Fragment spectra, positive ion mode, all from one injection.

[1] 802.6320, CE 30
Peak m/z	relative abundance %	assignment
184.0733	100	C5H15NO4P+
185.0767	6
ID: phosphatidylcholine; PC 37:1; C45H88NO8P; [M+H]+. Retention 978 s.

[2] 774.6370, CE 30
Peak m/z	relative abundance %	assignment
184.0732	100	C5H15NO4P+
185.0766	12
ID: Level 3: PC O-36:1 | C44H88NO7P | [M+H]+. Retention 981 s.

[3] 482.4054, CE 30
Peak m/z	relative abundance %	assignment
89.0595	94
133.0859	100
177.1108	24
259.3256	21
283.1749	53	C12H27O7+
416.4591	19
ID: Likely formula C25H52O7 ([M+NH4]+, ion C25H56NO7+). Class: Organooxygen compounds. Retention 980 s.
Ranked candidates for C25H52O7 [M+NH4]+: CCCCCCCCCCCCCOCCOCCOCCOCCOCCOCCO: 0.28 | CCCCCCCCCCCC(C)OCCOCCOCCOCCOCCOCCO (in silico): 0.06 | none of these: 0.66

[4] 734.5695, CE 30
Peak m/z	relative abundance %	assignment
81.0699	5	C6H9+
85.1009	8	C6H13+
95.0854	13	C7H11+
97.1011	7	C7H13+
109.1012	6	C8H13+
258.7954	5
327.2913	6
567.0200	5
593.5489	100	C38H73O4+
594.5534	17
ID: Lipid: PE 35:0 (C40H80NO8P, [M+H]+). Sum composition; the individual chains are not resolved. Retention 981 s.

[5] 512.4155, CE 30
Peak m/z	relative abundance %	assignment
89.0595	79	C4H9O2+
133.0865	100	C6H13O3+
150.1252	30
256.2639	58	C16H34NO+
282.0425	28
327.2005	36	C14H31O8+
400.1218	30
ID: The ion is C26H58NO8+. Class: Organooxygen compounds. Retention 982 s.

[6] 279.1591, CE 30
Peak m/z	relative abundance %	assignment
52.9819	6
52.9912	5
59.9617	6
149.0232	100	C8H5O3+
ID: The ion is C16H23O4+. Class: Benzene and substituted derivatives. Retention 983 s.
Ranked candidates for C16H22O4 [M+H]+: Dibutyl phthalate, CCCCOC(=O)c1ccccc1C(=O)OCCCC: 0.26 | Octyl hydrogen phthalate, CCCCCCCCOC(=O)c1ccccc1C(=O)O: 0.04 | Diisobutyl phthalate, CC(C)COC(=O)c1ccccc1C(=O)OCC(C)C: 0.04 | none of these: 0.66

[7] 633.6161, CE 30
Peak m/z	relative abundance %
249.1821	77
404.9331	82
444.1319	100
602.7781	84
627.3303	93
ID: No confident match or formula. Retention 980 s.

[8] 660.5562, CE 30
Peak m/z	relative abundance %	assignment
71.0854	5	C5H11+
79.0541	5	C6H7+
81.0697	10	C6H9+
83.0855	5	C6H11+
85.1010	6	C6H13+
91.0539	6	C7H7+
93.0697	5	C7H9+
95.0853	13	C7H11+
97.1010	6	C7H13+
105.0697	5	C8H9+
107.0854	5	C8H11+
109.1010	10	C8H13+
117.0697	7	C9H9+
119.0851	8	C9H11+
121.1011	8	C9H13+
123.1165	6	C9H15+
131.0853	11	C10H11+
133.1011	7	C10H13+
135.1165	6	C10H15+
145.1009	9	C11H13+
147.1165	4	C11H15+
159.1167	8	C12H15+
161.1323	5	C12H17+
171.1168	5	C13H15+
173.1322	7	C13H17+
175.1484	6	C13H19+
185.1325	6	C14H17+
187.1476	8	C14H19+
197.0804	6	C10H13O4+
201.1636	19	C15H21+
267.2108	14	C20H27+
285.2209	12	C20H29O+
341.3049	100	C21H41O3+
359.2577	11	C23H35O3+
625.5200	10
ID: Fragments are those of a diacylglycerol. Mass fits DG 18:0_20:5, C41H70O5, as [M+NH4]+. Chain lengths come from the fragments; sn-positions and double-bond positions are open. Retention 978 s.

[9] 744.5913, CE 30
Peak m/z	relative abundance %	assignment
81.0697	8	C6H9+
83.0855	39	C6H11+
85.1011	10	C6H13+
95.0854	9	C7H11+
97.1010	47	C7H13+
109.1009	7	C8H13+
111.1167	28	C8H15+
123.1168	5	C9H15+
125.1324	7	C9H17+
308.2943	10	C20H38NO+
321.3159	5
603.5712	100	C40H75O3+
604.5748	13
ID: The ion is C42H83NO7P+. Class: Glycerophospholipids. Retention 978 s.

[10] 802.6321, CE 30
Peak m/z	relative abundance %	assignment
184.0733	100	C5H15NO4P+
ID: [M+H]+ of PC 37:1, C45H88NO8P. Retention 980 s.

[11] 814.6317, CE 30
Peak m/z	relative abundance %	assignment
184.0731	100	C5H15NO4P+
ID: Fragments are those of a phosphatidylcholine. Mass fits PC 38:2, C46H88NO8P, as [M+H]+. Retention 977 s.

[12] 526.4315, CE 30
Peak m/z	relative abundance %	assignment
60.0073	13
89.0594	99
133.0856	100
177.1130	18
327.2014	30	C14H31O8+
338.3169	14
423.1294	14
ID: Likely formula C27H56O8 ([M+NH4]+, ion C27H60NO8+). Class: Organooxygen compounds. Retention 980 s.
Ranked candidates for C27H56O8 [M+NH4]+: CCCCCCCCCCCCCOCCOCCOCCOCCOCCOCCOCCO: 0.19 | CCCCCCCCCCCC(C)OCCOCCOCCOCCOCCOCCOCCO (in silico): 0.10 | none of these: 0.71

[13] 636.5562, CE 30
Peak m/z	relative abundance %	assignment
83.0855	50	C6H11+
95.0854	48	C7H11+
313.2740	100	C19H37O3+
323.2565	46
353.3035	88	C22H41O3+
363.2881	95	C23H39O3+
601.5215	83
ID: [M+NH4]+ of DG 36:3, C39H70O5 (rule-based lipid annotation). Retention 979 s.

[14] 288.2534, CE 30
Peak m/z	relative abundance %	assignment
88.0758	53	C4H10NO+
106.0860	100	C4H12NO2+
111.0811	13	C7H11O+
131.8838	10
227.2005	22	C14H27O2+ (loss of C2H7NO)
ID: [M+H]+ of C16H33NO3: Lauryl diethanolamide, CCCCCCCCCCCC(=O)N(CCO)CCO, or an isomer much like it. Class: Fatty Acyls. Retention 980 s.
Ranked candidates for C16H33NO3 [M+H]+: Lauryl diethanolamide, CCCCCCCCCCCC(=O)N(CCO)CCO: 0.16 | none of these: 0.84

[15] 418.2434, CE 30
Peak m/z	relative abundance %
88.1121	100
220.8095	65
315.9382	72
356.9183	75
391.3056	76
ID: No annotation. Retention 982 s.

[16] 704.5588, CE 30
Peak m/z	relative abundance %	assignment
100.9398	15
210.0032	17
299.2583	100	C18H35O3+
313.2725	84	C19H37O3+
327.2900	56
392.2919	24	C20H43NO4P+
ID: Likely formula C39H78NO7P ([M+H]+, ion C39H79NO7P+). Class: Glycerophospholipids. Retention 983 s.

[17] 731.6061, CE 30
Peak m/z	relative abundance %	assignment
95.0853	5	C7H11+
121.1014	6	C9H13+
250.2528	60	C17H32N+
364.3567	25	C24H46NO+
572.5762	100	C39H74NO+
573.5826	7
590.5872	81	C39H76NO2+
591.5977	11
670.5515	4	C39H77NO5P+ (loss of C2H7NO)
ID: The ion is C41H84N2O6P+. Class: Organic phosphoric acids and derivatives. Retention 978 s.

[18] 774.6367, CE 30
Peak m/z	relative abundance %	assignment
184.0732	100	C5H15NO4P+
633.5723	5
ID: [M+H]+ of PC O-36:1, C44H88NO7P (rule-based lipid annotation). Only the total of carbons and double bonds is known. Retention 980 s.

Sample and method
Instrument: Thermo Orbitrap ID-X Tribrid
This injection: run type: pooled QC; method: positive mode lipidomics, C18; chromatography: Reversed phase; Thermo Accucore Vanquish C18+ UHPLC (100 x 2.1mm, 1.5um); material: Worms
Project: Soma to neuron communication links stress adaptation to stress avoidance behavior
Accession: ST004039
